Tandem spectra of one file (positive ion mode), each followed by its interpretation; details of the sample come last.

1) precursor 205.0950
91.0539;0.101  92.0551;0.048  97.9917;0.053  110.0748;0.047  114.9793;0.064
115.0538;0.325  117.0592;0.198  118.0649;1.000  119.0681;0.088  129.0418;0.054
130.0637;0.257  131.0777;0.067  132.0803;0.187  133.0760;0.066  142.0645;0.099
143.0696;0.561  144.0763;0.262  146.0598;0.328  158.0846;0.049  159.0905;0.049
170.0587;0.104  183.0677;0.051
Ion C11H13N2O2+, likely [M+H]+ of C11H12N2O2; structure open. RT = 1.0 min.
Fragment ions: 170.0587 C11H8NO+ (loss of H2O + NH3) | 159.0905 C10H11N2+ (loss of CH2O2) | 146.0598 C9H8NO+ (loss of C2H5NO) | 142.0645 C10H8N+ (loss of CH5NO2) | 133.0760 C8H9N2+ (loss of C3H4O2) | 132.0803 C9H10N+ (loss of C2H3NO2) | 130.0637 C9H8N+ (loss of C2H5NO2) | 118.0649 C8H8N+ (loss of C3H5NO2) | 115.0538 C9H7+ (loss of C2H6N2O2) | 91.0539 C7H7+ (loss of C4H6N2O2)
Ranked candidates for C11H12N2O2 [M+H]+: Tryptophan, NC(Cc1c[nH]c2ccccc12)C(=O)O, p=30% | something else, p=70%

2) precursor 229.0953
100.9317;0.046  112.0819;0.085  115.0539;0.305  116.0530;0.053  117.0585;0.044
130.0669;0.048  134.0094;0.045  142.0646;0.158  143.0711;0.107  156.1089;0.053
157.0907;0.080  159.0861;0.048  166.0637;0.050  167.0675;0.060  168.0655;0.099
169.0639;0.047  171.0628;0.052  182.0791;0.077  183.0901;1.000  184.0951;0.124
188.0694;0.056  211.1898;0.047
Ion C13H13N2O2+, likely [M+H]+ of C13H12N2O2; structure open. RT = 3.1 min.
Fragment ions: 188.0694 C11H10NO2+ (loss of C2H3N) | 183.0901 C12H11N2+ (loss of CH2O2) | 169.0639 C12H9O+ (loss of CH4N2O) | 166.0637 C12H8N+ (loss of CH5NO2) | 142.0646 C10H8N+ (loss of C3H5NO2) | 115.0539 C9H7+ (loss of C4H6N2O2)

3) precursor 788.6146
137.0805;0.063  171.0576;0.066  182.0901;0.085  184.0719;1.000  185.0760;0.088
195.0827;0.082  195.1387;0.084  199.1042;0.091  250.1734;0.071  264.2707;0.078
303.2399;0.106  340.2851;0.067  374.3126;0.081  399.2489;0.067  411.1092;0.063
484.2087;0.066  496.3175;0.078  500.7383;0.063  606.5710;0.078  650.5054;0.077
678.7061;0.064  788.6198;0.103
Level 3: PC 36:1 | C44H86NO8P | [M+H]+. RT = 5.1 min.
Fragment ions: 788.6198 C44H87NO8P+ precursor | 650.5054 C35H73NO7P+ (loss of C9H14O) | 340.2851 C20H38NO3+ | 137.0805 C5H13O4+

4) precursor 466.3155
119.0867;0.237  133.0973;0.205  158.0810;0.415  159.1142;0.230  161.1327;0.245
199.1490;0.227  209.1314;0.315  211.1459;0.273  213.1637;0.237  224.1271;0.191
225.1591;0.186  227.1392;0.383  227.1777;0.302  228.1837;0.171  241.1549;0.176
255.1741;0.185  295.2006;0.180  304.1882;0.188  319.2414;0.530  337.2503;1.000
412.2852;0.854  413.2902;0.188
The ion is C26H44NO6+. RT = 5.2 min.
Fragment ions: 412.2852 C26H38NO3+ (loss of 3 H2O) | 337.2503 C24H33O+ (loss of C2H11NO5) | 319.2414 C24H31+ (loss of C2H13NO6) | 304.1882 C18H26NO3+ (loss of C8H18O3) | 255.1741 C18H23O+ | 227.1777 C17H23+ | 224.1271 C12H18NO3+ | 213.1637 C16H21+ | 211.1459 C16H19+ | 209.1314 C16H17+ | 161.1327 C12H17+ | 158.0810 C7H12NO3+

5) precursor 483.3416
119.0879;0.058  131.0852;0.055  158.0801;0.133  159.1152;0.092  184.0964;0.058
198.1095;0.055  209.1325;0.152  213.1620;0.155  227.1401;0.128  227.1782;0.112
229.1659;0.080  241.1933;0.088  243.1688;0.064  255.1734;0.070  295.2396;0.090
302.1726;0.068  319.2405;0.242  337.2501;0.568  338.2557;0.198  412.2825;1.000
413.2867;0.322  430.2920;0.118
Level 3: C26H43NO6 | [M+NH4]+ | glycocholic acid or isomer | C12CC(O)C3(C)C(C(C)CCC(=O)NCC(=O)O)CCC3C1C(O)CC1CC(O)CCC12C. RT = 5.3 min.
Fragment ions: 430.2920 C26H40NO4+ (loss of 2 H2O + NH3) | 412.2825 C26H38NO3+ (loss of H9NO3) | 337.2501 C24H33O+ (loss of C2H14N2O5) | 319.2405 C24H31+ (loss of C2H16N2O6) | 255.1734 C18H23O+ | 243.1688 C12H23N2O3+ | 241.1933 C18H25+ | 227.1782 C17H23+ | 213.1620 C16H21+ | 209.1325 C16H17+ | 159.1152 C12H15+ | 158.0801 C7H12NO3+

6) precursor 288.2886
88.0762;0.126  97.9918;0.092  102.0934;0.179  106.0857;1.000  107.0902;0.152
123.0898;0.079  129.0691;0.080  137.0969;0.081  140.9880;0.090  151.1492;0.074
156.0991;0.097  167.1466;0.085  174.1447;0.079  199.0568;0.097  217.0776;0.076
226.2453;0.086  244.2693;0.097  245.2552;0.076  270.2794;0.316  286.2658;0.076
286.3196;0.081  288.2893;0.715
The ion is C17H38NO2+. RT = 5.8 min.
Fragment ions: 288.2893 C17H38NO2+ precursor | 270.2794 C17H36NO+ (loss of H2O) | 106.0857 C4H12NO2+ (loss of C13H26) | 88.0762 C4H10NO+
Ranked candidates for C17H34O2 [M+NH4]+: Methyl hexadecanoate, CCCCCCCCCCCCCCCC(=O)OC, p=30% | FA 17:0, CCCCCCCCCCCCCCCCC(=O)O, p=16% | something else, p=54%

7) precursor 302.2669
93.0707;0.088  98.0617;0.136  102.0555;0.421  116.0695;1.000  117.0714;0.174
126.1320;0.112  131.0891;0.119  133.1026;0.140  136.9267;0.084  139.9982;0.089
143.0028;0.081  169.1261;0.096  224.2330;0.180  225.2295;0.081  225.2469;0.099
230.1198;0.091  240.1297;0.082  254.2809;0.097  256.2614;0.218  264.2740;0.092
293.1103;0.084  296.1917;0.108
The ion is C17H36NO3+. RT = 6.1 min.
Fragment ions: 256.2614 C16H34NO+ (loss of CH2O2) | 116.0695 C5H10NO2+ (loss of C12H26O) | 102.0555 C4H8NO2+
Ranked candidates: 2-tetradecyloxirane-2-carboxylic acid, CCCCCCCCCCCCCCC1(C(=O)O)CO1 as [M+NH4]+, p=7% | 5-dodecoxypiperidine-3,4-diol, CCCCCCCCCCCCOC1CNCC(O)C1O as [M+H]+, p=4% | 2-dodecylpiperidine-3,4,5-triol, CCCCCCCCCCCCC1NCC(O)C(O)C1O as [M+H]+, p=4% | something else, p=85%

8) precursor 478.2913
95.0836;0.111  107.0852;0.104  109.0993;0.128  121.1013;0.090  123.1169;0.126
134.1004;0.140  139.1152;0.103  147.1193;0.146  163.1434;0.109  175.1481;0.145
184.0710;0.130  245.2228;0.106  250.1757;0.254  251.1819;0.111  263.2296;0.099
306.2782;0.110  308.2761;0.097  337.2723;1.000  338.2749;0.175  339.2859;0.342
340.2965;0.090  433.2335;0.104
The ion is C23H45NO7P+. RT = 6.4 min.
Fragment ions: 433.2335 C21H38O7P+ (loss of C2H7N) | 339.2859 C21H39O3+ (loss of C2H6NO4P) | 337.2723 C21H37O3+ (loss of C2H8NO4P) | 306.2782 C20H36NO+ (loss of C3H9O6P) | 175.1481 C13H19+ | 123.1169 C9H15+ | 121.1013 C9H13+ | 107.0852 C8H11+

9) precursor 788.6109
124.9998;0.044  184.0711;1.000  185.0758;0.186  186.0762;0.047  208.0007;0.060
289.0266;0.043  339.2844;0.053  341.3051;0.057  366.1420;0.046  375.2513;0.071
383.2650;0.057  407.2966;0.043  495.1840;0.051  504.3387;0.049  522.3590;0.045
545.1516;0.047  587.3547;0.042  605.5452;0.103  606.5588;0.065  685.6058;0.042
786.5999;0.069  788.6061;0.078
Level 3: PC 36:1 | C44H86NO8P | [M+H]+. RT = 6.5 min.
Fragment ions: 605.5452 C39H73O4+ (loss of C5H14NO4P) | 375.2513 C23H35O4+ | 341.3051 C21H41O3+ | 124.9998 C2H6O4P+

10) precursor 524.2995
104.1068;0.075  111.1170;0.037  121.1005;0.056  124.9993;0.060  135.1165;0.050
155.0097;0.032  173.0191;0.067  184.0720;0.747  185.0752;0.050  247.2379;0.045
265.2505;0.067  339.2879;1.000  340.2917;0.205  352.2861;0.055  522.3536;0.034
[M+H]+ of LPS 18:1, C24H46NO9P. RT = 6.5 min.
Fragment ions: 339.2879 C21H39O3+ (loss of C3H8NO6P) | 265.2505 C18H33O+ | 173.0191 C3H10O6P+ | 135.1165 C10H15+ | 124.9993 C2H6O4P+ | 121.1005 C9H13+ | 104.1068 C5H14NO+

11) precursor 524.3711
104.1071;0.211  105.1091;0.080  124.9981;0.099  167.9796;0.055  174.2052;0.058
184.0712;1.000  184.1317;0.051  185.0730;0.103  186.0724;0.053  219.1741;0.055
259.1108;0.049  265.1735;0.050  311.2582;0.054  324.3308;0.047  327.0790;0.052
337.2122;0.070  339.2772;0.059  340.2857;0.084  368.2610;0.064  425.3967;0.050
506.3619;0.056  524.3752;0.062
[M+H]+ of LPC 18:0, C26H54NO7P (rule-based lipid annotation). RT = 7.0 min.
Fragment ions: 524.3752 C26H55NO7P+ precursor | 506.3619 C26H53NO6P+ (loss of H2O) | 340.2857 C20H38NO3+ (loss of C6H17O4P) | 337.2122 C16H34O5P+ (loss of C10H21NO2) | 311.2582 C19H35O3+ | 219.1741 C15H23O+ | 184.1317 C10H18NO2+ | 104.1071 C5H14NO+

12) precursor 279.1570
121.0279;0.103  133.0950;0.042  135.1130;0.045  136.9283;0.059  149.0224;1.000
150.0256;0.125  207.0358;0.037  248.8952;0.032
Ion C16H23O4+, likely [M+H]+ of C16H22O4; structure open. RT = 7.1 min.
Fragment ions: 149.0224 C8H5O3+ (loss of C8H18O) | 121.0279 C7H5O2+ (loss of C9H18O2)
Ranked candidates for C16H22O4 [M+H]+: Dibutyl phthalate, CCCCOC(=O)c1ccccc1C(=O)OCCCC, p=25% | Diisobutyl phthalate, CC(C)COC(=O)c1ccccc1C(=O)OCC(C)C, p=3% | something else, p=72%

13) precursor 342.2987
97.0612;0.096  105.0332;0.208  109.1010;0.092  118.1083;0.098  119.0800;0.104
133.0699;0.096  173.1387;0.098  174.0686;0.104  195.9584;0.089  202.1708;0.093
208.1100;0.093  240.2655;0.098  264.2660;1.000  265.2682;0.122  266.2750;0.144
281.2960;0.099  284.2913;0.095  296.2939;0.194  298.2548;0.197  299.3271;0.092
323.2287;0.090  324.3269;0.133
The ion is C20H40NO3+. RT = 7.2 min.
Fragment ions: 296.2939 C19H38NO+ (loss of CH2O2) | 264.2660 C18H34N+ (loss of C2H6O3) | 109.1010 C8H13+ | 105.0332 C7H5O+

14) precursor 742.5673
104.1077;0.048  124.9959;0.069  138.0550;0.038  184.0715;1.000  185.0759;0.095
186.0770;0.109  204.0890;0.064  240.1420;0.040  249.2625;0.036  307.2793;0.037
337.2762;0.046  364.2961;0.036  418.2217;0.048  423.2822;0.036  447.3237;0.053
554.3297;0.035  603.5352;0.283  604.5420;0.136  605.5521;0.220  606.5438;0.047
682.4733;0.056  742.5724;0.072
ether phosphatidylcholine; PC O-34:3; C42H80NO7P; [M+H]+. RT = 7.8 min.
Fragment ions: 742.5724 C42H81NO7P+ precursor | 606.5438 C38H72NO4+ (loss of C4H9O3P) | 605.5521 C39H73O4+ (loss of C3H8NO3P) | 604.5420 C35H75NO4P+ (loss of C7H6O3) | 603.5352 C39H71O4+ (loss of C3H10NO3P) | 447.3237 C24H48O5P+ | 104.1077 C5H14NO+

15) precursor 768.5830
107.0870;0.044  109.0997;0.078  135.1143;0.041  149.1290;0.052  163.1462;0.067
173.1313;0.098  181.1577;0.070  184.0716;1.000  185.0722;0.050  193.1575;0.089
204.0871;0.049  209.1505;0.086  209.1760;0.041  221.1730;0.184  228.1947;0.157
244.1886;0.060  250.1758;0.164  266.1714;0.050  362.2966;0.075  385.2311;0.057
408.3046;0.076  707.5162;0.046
Level 3: PC O-36:4 | C44H82NO7P | [M+H]+. RT = 8.5 min.
Fragment ions: 385.2311 C17H38O7P+ | 244.1886 C13H26NO3+ | 228.1947 C13H26NO2+ | 221.1730 C11H25O4+ | 193.1575 C13H21O+ | 181.1577 C12H21O+ | 173.1313 C13H17+ | 109.0997 C8H13+

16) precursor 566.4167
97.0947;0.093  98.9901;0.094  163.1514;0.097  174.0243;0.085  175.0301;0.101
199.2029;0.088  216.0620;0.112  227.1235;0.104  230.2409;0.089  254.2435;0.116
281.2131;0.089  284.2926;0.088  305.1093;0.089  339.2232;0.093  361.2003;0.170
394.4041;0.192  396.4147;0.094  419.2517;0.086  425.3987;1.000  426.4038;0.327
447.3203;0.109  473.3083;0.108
lysophosphatidylethanolamine; LPE 24:0; C29H60NO7P; [M+H]+. RT = 9.3 min.
Fragment ions: 447.3203 C24H48O5P+ (loss of C5H13NO2) | 425.3987 C27H53O3+ (loss of C2H8NO4P) | 394.4041 C26H52NO+ (loss of C3H9O6P) | 284.2926 C18H38NO+ | 216.0620 C5H15NO6P+

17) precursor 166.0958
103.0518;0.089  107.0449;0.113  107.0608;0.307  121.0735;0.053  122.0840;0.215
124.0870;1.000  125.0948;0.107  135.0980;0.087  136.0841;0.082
Ion C8H12N3O+, likely [M+H]+ of C8H11N3O; structure open. RT = 9.7 min.
Fragment ions: 124.0870 C6H10N3+ (loss of C2H2O) | 122.0840 C7H10N2+• | 107.0608 C6H7N2+ (loss of C2H5NO)
Ranked candidates for C8H11N3O [M+H]+: N-(4,6-dimethylpyrimidin-2-yl)acetamide, CC(=O)Nc1nc(C)cc(C)n1, p=18% | something else, p=82%

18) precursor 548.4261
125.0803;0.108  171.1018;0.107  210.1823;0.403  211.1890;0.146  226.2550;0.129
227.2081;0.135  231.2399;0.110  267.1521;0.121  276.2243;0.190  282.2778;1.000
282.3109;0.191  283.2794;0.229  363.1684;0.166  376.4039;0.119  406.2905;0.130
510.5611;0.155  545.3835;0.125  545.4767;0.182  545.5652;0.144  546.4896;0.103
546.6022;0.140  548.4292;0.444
Unassigned. RT = 9.8 min

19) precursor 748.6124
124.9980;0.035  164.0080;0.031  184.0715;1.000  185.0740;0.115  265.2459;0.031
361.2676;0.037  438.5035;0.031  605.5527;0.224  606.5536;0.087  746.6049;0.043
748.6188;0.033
Ion C42H87NO7P+, likely [M+H]+ of C42H86NO7P; structure open. RT = 9.9 min

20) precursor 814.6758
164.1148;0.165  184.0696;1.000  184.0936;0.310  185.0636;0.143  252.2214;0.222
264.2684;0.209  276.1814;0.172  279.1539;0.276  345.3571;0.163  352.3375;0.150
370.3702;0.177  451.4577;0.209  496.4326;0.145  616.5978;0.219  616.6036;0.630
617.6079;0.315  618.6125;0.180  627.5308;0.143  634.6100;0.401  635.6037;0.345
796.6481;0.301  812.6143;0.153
Unassigned. RT = 11.2 min

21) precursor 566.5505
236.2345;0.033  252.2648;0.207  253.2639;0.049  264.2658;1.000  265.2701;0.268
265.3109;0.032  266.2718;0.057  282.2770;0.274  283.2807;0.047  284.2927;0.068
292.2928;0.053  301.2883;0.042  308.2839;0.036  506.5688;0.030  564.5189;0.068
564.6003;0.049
Head-group and chain ions give ceramide: Cer 18:1;O2/18:0, C36H71NO3, [M+H]+. RT = 12.4 min.
Fragment ions: 301.2883 C22H37+ | 284.2927 C18H38NO+ | 282.2770 C18H36NO+ | 264.2658 C18H34N+

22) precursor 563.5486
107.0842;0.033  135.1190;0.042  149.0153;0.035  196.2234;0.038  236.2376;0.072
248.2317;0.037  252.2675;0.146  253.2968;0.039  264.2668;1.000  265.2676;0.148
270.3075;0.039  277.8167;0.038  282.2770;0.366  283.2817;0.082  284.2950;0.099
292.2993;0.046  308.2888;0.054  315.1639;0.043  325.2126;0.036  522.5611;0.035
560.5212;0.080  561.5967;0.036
The ion is C36H71N2O2+. RT = 12.5 min.
Fragment ions: 292.2993 C20H38N+ | 284.2950 C18H38NO+ | 282.2770 C18H36NO+ | 264.2668 C18H34N+ | 252.2675 C17H34N+ | 236.2376 C16H30N+

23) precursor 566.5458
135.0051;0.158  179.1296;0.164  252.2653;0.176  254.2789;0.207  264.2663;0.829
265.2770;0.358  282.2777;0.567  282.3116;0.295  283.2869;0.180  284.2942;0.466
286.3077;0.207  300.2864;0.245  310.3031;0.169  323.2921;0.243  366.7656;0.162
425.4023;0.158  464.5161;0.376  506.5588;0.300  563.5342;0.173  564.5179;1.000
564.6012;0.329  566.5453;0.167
Cer 18:1;O2/18:0, C36H71NO3, [M+H]+; ceramide by its class-specific fragments. Double-bond positions are not determined. RT = 12.8 min.
Fragment ions: 566.5453 C36H72NO3+ precursor | 464.5161 C32H66N+ (loss of C4H6O3) | 323.2921 C21H39O2+ | 300.2864 C18H38NO2+ | 286.3077 C18H40NO+ | 284.2942 C18H38NO+ | 282.2777 C18H36NO+ | 264.2663 C18H34N+ | 179.1296 C11H17NO+•

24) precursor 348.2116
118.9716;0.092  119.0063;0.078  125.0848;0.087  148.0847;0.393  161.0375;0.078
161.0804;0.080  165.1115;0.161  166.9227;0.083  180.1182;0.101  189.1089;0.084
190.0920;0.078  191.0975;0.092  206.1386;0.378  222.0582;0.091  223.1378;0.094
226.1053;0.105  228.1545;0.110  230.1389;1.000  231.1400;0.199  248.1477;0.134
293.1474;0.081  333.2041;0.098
No confident match or formula. RT = 13.1 min

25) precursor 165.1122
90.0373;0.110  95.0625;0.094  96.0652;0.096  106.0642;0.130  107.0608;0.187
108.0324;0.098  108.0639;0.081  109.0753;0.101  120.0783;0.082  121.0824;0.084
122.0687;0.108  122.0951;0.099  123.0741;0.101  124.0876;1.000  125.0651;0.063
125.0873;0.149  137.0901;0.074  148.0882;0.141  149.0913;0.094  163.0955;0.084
The ion is C8H13N4+. RT = 13.2 min.
Fragment ions: 124.0876 C6H10N3+ (loss of C2H3N) | 109.0753 C6H9N2+ (loss of C2H4N2) | 107.0608 C6H7N2+ (loss of C2H6N2) | 106.0642 C7H8N+ (loss of CH5N3)

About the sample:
Organism: Homo sapiens
Acquired on: maXis
Material: cystic fibrosis sputum
Dose: pH 5.5
Treatment: culture in medium at set pH
Clinical group: cystic fibrosis
Title: WinCF pH Experiment Dec 2015
